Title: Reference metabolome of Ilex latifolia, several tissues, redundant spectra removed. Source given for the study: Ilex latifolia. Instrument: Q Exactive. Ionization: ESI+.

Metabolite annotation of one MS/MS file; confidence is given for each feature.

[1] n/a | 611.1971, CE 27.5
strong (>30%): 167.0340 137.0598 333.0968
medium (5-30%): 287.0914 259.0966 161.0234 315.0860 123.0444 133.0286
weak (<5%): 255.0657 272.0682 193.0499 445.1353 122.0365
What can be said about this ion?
Ion C28H35O15+, likely [M+H]+ of C28H34O15; structure open.
Assigned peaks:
- 333.0968: C17H17O7+
- 315.0860: C17H15O6+
- 287.0914: C16H15O5+
- 259.0966: C15H15O4+
- 255.0657: C15H11O4+
- 167.0340: C8H7O4+
- 161.0234: C9H5O3+
- 137.0598: C8H9O2+
- 133.0286: C8H5O2+
- 123.0444: C7H7O2+

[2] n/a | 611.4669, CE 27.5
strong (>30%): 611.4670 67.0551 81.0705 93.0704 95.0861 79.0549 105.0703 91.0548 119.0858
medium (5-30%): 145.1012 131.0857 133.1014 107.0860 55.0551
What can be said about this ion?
The ion is C39H63O5+.
Assigned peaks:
- 611.4670: C39H63O5+ precursor
- 145.1012: C11H13+
- 133.1014: C10H13+
- 131.0857: C10H11+
- 119.0858: C9H11+
- 107.0860: C8H11+
- 105.0703: C8H9+
- 95.0861: C7H11+
- 93.0704: C7H9+
- 91.0548: C7H7+
- 81.0705: C6H9+
- 79.0549: C6H7+
- 67.0551: C5H7+
- 55.0551: C4H7+

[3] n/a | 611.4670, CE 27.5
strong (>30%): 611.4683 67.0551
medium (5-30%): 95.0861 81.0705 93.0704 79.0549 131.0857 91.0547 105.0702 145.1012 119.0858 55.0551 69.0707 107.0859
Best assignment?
The ion is C39H63O5+.
Assigned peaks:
- 611.4683: C39H63O5+ precursor
- 145.1012: C11H13+
- 131.0857: C10H11+
- 119.0858: C9H11+
- 107.0859: C8H11+
- 105.0702: C8H9+
- 95.0861: C7H11+
- 93.0704: C7H9+
- 91.0547: C7H7+
- 81.0705: C6H9+
- 79.0549: C6H7+
- 69.0707: C5H9+
- 67.0551: C5H7+
- 55.0551: C4H7+

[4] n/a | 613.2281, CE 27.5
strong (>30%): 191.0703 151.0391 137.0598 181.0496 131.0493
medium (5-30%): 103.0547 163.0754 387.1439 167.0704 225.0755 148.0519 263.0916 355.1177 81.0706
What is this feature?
Ion C32H37O12+, likely [M+H]+ of C32H36O12; structure open. Likely class: Furanoid lignans.
Assigned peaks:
- 387.1439: C21H23O7+
- 355.1177: C20H19O6+
- 263.0916: C14H15O5+
- 225.0755: C11H13O5+
- 191.0703: C11H11O3+
- 181.0496: C9H9O4+
- 167.0704: C9H11O3+
- 163.0754: C10H11O2+
- 151.0391: C8H7O3+
- 148.0519: C9H8O2+•
- 137.0598: C8H9O2+
- 131.0493: C9H7O+
- 103.0547: C8H7+
- 81.0706: C6H9+

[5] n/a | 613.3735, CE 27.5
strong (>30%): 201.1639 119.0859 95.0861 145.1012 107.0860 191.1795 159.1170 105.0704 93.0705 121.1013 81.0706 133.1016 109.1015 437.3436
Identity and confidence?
The ion is C36H53O8+. Likely class: Prenol lipids.
Assigned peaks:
- 437.3436: C30H45O2+
- 201.1639: C15H21+
- 191.1795: C14H23+
- 159.1170: C12H15+
- 145.1012: C11H13+
- 133.1016: C10H13+
- 121.1013: C9H13+
- 119.0859: C9H11+
- 109.1015: C8H13+
- 107.0860: C8H11+
- 105.0704: C8H9+
- 95.0861: C7H11+
- 93.0705: C7H9+
- 81.0706: C6H9+

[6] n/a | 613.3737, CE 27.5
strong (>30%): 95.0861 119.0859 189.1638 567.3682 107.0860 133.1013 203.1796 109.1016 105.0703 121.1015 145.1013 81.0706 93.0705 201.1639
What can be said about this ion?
The ion is C36H53O8+. Likely class: Prenol lipids.
Assigned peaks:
- 567.3682: C35H51O6+ (CH2O2 lost)
- 203.1796: C15H23+
- 201.1639: C15H21+
- 189.1638: C14H21+
- 145.1013: C11H13+
- 133.1013: C10H13+
- 121.1015: C9H13+
- 119.0859: C9H11+
- 109.1016: C8H13+
- 107.0860: C8H11+
- 105.0703: C8H9+
- 95.0861: C7H11+
- 93.0705: C7H9+
- 81.0706: C6H9+

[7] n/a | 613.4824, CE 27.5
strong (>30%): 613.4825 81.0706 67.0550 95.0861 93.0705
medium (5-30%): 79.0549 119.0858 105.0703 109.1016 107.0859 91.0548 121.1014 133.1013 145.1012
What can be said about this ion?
Ion C39H65O5+, likely [M+H]+ of C39H64O5; structure open. Likely class: Glycerolipids.
Assigned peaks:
- 613.4825: C39H65O5+ precursor
- 145.1012: C11H13+
- 133.1013: C10H13+
- 121.1014: C9H13+
- 119.0858: C9H11+
- 109.1016: C8H13+
- 107.0859: C8H11+
- 105.0703: C8H9+
- 95.0861: C7H11+
- 93.0705: C7H9+
- 91.0548: C7H7+
- 81.0706: C6H9+
- 79.0549: C6H7+
- 67.0550: C5H7+

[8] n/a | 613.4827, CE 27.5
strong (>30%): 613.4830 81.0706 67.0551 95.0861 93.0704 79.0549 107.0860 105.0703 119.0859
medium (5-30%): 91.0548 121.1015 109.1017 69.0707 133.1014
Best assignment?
Ion C39H65O5+, likely [M+H]+ of C39H64O5; structure open. Likely class: Glycerolipids.
Assigned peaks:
- 613.4830: C39H65O5+ precursor
- 133.1014: C10H13+
- 121.1015: C9H13+
- 119.0859: C9H11+
- 109.1017: C8H13+
- 107.0860: C8H11+
- 105.0703: C8H9+
- 95.0861: C7H11+
- 93.0704: C7H9+
- 91.0548: C7H7+
- 81.0706: C6H9+
- 79.0549: C6H7+
- 69.0707: C5H9+
- 67.0551: C5H7+
